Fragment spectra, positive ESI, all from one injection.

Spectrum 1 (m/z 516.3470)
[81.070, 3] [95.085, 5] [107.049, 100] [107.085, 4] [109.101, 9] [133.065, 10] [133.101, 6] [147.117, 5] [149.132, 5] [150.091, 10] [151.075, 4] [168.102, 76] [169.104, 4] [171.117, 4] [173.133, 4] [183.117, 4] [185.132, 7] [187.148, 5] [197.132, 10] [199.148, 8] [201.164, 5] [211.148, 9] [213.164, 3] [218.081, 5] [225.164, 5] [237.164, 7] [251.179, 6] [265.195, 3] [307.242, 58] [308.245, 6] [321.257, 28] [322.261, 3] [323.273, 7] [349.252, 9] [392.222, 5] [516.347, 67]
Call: Main product ions: 168.102 C9H14NO2+, 107.049 C7H7O+. The ion is best explained as C34H46NO3+. Observed at 7.7 min.

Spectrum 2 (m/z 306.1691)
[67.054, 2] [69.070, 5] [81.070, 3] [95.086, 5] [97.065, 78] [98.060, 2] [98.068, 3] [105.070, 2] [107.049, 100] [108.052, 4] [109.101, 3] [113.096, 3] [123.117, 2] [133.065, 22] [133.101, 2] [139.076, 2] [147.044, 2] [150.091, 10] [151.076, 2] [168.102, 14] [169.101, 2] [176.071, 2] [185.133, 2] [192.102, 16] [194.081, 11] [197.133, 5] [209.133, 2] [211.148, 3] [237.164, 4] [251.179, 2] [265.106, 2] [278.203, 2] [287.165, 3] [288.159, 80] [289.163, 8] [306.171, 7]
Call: Likely formula C17H23NO4 ([M+H]+, ion C17H24NO4+). Confidence 0.94. Observed at 7.7 min.

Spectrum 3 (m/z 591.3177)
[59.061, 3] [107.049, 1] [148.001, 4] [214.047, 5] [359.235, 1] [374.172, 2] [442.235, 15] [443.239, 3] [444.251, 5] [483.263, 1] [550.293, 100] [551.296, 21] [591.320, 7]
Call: Not annotated. Observed at 7.7 min.

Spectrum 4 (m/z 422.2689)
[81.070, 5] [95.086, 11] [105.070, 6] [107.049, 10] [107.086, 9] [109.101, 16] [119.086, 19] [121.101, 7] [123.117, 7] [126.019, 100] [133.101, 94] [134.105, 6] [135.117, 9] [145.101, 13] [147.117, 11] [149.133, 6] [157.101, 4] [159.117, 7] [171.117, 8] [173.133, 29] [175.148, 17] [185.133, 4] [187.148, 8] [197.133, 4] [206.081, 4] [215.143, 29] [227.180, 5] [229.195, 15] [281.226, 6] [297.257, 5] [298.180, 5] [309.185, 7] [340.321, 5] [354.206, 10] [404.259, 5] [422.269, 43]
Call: Main product ions: 215.143 C15H19O+, 175.148 C13H19+, 173.133 C13H17+, 126.019 C5H4NO3+, 119.086 C9H11+, 109.101 C8H13+. The ion is C27H36NO3+. Confidence 0.95. Observed at 7.9 min.

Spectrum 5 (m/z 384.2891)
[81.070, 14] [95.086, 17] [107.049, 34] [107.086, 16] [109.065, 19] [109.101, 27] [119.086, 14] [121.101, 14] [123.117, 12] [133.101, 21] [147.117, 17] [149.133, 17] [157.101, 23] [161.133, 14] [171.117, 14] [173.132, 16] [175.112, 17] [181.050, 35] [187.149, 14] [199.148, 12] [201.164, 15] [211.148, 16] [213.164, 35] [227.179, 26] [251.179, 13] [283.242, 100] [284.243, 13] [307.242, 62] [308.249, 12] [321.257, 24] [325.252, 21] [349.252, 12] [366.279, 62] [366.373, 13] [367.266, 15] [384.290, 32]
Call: Fragments: 366.279 C25H36NO+, 307.242 C23H31+, 283.242 C21H31+, 213.164 C16H21+, 109.101 C8H13+, 107.049 C7H7O+. Ion formula probably C25H38NO2+. Confidence 0.63. Observed at 7.9 min.

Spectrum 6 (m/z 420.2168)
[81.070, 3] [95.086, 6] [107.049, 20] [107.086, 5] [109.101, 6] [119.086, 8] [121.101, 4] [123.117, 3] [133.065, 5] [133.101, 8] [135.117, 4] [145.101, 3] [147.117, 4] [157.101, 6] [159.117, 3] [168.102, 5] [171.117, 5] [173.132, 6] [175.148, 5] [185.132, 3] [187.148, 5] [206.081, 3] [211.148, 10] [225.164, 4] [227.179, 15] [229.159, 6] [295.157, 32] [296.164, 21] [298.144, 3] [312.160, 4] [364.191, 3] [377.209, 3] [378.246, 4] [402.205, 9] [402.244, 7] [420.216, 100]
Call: Main product ions: 296.164 C19H22NO2+, 227.179 C17H23+, 211.148 C16H19+, 107.049 C7H7O+. Precursor ion composition C26H30NO4+; no structure assigned. Observed at 8.1 min.

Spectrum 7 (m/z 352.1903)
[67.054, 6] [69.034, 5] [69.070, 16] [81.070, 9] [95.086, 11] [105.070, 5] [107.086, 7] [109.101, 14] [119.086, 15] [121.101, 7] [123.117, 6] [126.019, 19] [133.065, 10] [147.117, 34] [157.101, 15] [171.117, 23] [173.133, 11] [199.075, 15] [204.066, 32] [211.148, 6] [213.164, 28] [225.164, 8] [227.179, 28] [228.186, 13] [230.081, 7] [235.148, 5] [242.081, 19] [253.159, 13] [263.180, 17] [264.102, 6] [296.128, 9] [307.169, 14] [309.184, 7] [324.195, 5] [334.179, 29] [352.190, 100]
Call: Peaks explained: 334.179 C22H24NO2+, 227.179 C17H23+, 213.164 C16H21+, 204.066 C11H10NO3+. Ion formula probably C22H26NO3+. Confidence 0.81. Observed at 8.1 min.

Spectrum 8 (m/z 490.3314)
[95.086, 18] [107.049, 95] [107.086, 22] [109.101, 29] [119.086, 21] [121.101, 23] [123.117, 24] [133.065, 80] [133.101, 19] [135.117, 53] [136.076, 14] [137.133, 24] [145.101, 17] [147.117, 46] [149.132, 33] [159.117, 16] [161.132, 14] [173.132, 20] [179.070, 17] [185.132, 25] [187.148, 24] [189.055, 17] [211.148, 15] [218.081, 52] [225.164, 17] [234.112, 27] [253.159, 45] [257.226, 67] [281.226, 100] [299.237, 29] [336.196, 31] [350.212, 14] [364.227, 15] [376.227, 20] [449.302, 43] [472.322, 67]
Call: Main product ions: 281.226 C21H29+, 257.226 C19H29+, 133.065 C9H9O+, 107.049 C7H7O+. Formula only (level 4): ion C32H44NO3+; adduct uncertain. Observed at 8.1 min.

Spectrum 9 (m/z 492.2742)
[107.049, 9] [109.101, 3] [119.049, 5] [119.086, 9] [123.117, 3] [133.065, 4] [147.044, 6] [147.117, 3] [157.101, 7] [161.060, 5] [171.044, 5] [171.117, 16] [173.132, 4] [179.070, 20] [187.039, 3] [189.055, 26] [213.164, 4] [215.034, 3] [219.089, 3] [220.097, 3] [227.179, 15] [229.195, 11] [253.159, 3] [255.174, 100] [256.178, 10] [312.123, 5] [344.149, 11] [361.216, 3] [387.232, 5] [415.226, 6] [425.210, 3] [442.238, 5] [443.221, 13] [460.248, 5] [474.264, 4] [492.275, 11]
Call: Main product ions: 255.174 C18H23O+, 189.055 C11H9O3+. Ion formula probably C30H38NO5+. Confidence 0.59. Observed at 8.1 min.

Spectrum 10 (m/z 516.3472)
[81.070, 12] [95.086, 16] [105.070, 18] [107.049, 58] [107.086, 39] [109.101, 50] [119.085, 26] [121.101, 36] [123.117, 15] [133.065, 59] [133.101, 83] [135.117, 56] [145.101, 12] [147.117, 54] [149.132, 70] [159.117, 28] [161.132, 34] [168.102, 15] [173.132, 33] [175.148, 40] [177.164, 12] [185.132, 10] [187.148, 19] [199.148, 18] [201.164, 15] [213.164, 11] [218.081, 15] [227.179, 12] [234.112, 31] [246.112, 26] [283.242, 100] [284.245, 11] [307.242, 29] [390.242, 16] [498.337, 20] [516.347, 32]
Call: Fragment formulas: 283.242 C21H31+, 149.132 C11H17+, 133.065 C9H9O+. The ion is best explained as C34H46NO3+. Observed at 8.4 min.

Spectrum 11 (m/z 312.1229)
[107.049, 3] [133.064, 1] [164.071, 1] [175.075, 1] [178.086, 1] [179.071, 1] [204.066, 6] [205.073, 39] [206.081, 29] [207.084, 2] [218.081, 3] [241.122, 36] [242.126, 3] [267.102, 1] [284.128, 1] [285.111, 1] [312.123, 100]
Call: Main product ions: 241.122 C16H17O2+, 206.081 C11H12NO3+, 204.066 C11H10NO3+. The ion is C18H18NO4+. Confidence 0.99. Observed at 8.5 min.

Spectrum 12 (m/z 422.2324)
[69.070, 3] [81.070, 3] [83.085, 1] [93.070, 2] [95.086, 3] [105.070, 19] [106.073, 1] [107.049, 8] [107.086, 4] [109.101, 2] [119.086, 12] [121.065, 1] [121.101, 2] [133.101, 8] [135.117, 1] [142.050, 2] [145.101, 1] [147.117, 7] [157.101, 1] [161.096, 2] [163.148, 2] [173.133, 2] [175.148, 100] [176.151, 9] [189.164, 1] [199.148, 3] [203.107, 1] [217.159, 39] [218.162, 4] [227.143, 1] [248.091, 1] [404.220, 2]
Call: Fragments: 217.159 C15H21O+, 175.148 C13H19+, 119.086 C9H11+, 105.070 C8H9+. The ion is C26H32NO4+. Confidence 0.98. Observed at 8.6 min.

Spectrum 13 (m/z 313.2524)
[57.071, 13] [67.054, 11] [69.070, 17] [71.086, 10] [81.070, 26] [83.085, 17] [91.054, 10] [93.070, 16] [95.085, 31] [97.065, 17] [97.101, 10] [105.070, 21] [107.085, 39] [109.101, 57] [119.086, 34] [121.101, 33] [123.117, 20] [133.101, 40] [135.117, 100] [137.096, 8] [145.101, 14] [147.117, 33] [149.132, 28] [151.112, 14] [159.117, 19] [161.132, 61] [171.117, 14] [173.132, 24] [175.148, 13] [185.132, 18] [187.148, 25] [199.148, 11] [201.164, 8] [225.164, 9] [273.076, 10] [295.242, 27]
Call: Assigned ions: 161.132 C12H17+, 109.101 C8H13+. The ion is C22H33O+. Confidence 1.00. Observed at 8.7 min.

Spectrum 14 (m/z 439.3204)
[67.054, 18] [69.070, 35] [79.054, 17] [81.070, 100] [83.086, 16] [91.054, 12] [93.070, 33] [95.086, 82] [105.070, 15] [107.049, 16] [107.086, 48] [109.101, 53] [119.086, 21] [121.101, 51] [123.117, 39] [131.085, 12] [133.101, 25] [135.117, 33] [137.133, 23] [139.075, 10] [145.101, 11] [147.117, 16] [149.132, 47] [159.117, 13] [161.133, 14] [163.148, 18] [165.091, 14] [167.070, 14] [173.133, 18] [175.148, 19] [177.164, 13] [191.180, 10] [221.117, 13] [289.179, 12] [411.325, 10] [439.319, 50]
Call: Assigned ions: 149.132 C11H17+, 123.117 C9H15+, 109.101 C8H13+, 107.086 C8H11+, 95.086 C7H11+, 81.070 C6H9+. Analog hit: a known compound | CC(=CCCC(C)C1CCC2(C)C3=CCC4C(C)(C)C(=O)CCC4(C)C3CCC12C)C(=O)O | [M+H]+ | delta -16.0313 | -CH4. Formula C29H42O3, [M+H]+. The scaffold is a hypothesis. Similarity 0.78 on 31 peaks. Observed at 8.8 min.

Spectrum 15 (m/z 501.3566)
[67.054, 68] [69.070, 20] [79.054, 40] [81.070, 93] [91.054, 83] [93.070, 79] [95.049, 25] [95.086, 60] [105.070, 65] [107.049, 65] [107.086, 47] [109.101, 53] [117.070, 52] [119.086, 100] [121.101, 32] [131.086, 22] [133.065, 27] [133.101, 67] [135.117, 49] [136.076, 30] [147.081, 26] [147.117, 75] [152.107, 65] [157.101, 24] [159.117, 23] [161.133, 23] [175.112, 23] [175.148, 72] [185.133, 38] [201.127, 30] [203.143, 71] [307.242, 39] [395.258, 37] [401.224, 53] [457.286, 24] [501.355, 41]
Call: Fragment formulas: 119.086 C9H11+, 93.070 C7H9+, 91.054 C7H7+, 81.070 C6H9+. Ion formula probably C31H49O5+. Confidence 0.58. Observed at 8.8 min.

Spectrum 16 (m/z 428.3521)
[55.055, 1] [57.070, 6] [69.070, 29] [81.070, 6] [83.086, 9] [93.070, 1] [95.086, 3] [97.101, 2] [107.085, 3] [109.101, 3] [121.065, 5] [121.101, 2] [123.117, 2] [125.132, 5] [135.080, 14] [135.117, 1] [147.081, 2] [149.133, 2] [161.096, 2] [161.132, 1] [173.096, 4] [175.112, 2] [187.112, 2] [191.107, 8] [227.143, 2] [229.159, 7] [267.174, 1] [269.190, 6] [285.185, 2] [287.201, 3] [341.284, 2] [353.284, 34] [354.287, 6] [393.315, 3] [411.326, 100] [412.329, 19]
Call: Fragment formulas: 411.326 C28H43O2+, 353.284 C25H37O+, 191.107 C12H15O2+, 135.080 C9H11O+, 83.086 C6H11+, 69.070 C5H9+. The ion is C28H46NO2+. Confidence 1.00. Observed at 8.8 min.

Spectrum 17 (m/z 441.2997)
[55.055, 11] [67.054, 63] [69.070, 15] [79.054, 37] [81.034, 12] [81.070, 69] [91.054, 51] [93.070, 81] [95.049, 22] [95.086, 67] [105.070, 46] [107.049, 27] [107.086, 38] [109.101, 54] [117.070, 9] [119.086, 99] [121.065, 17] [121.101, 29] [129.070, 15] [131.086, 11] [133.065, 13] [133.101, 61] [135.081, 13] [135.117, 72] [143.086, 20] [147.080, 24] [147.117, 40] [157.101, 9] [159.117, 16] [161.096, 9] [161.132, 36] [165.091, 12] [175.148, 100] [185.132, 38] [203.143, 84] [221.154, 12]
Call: Main product ions: 175.148 C13H19+, 119.086 C9H11+, 95.086 C7H11+, 93.070 C7H9+, 81.070 C6H9+, 67.054 C5H7+. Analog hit: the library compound | CC1(C(=O)O)CCC2(C)CCC3(C)C(=C2C1)CC(=O)C1C2(C)CCC(=O)C(C)(C)C2CCC13C | [M+H]+ | delta -28.0313 | -C2H4. Ion C28H41O4+, neutral C28H40O4. Treat the relationship as a lead only. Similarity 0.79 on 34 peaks. Observed at 9.0 min.

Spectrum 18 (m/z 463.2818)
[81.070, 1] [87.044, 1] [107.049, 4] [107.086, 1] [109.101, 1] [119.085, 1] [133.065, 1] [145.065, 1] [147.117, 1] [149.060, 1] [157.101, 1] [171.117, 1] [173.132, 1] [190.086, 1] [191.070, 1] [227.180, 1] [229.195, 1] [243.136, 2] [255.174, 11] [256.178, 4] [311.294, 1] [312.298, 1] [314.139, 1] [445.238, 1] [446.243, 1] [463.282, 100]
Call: The ion is C28H40NaO4+. Another ion of the same compound would help confirm this. Confidence 0.97. Observed at 9.1 min.

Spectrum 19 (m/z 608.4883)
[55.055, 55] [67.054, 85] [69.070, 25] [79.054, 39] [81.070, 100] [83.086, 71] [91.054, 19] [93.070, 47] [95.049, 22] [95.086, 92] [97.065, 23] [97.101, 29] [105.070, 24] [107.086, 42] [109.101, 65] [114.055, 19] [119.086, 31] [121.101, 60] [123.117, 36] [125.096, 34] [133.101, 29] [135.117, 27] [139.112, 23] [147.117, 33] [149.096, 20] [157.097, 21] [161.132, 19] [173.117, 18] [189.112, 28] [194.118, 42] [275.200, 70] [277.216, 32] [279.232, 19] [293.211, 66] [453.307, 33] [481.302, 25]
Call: Fragment formulas: 95.086 C7H11+, 81.070 C6H9+, 67.054 C5H7+. The ion is best explained as C36H66NO6+. Observed at 9.1 min.

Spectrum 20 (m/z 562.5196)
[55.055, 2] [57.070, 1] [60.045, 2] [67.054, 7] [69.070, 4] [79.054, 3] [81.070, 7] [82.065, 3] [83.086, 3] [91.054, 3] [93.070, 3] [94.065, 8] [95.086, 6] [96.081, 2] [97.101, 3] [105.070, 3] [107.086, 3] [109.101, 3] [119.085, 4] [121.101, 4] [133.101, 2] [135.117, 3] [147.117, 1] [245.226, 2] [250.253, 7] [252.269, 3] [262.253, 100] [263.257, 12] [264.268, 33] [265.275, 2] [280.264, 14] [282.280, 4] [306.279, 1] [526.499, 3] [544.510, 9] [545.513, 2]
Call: Main product ions: 544.510 C36H66NO2+, 280.264 C18H34NO+, 264.268 C18H34N+, 262.253 C18H32N+. Lipid: Cer 36:3;O2 (C36H67NO3, [M+H]+). Only the total of carbons and double bonds is known. Observed at 10.4 min.

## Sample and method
Organism: Alternaria
Mass spectrometer: Q Exactive
Material: fungal culture extract
Time: 3 weeks
Method: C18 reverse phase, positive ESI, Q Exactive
Extract: ethyl acetate
Dataset: Chemical and Genetic Fungal Diversity
Accession: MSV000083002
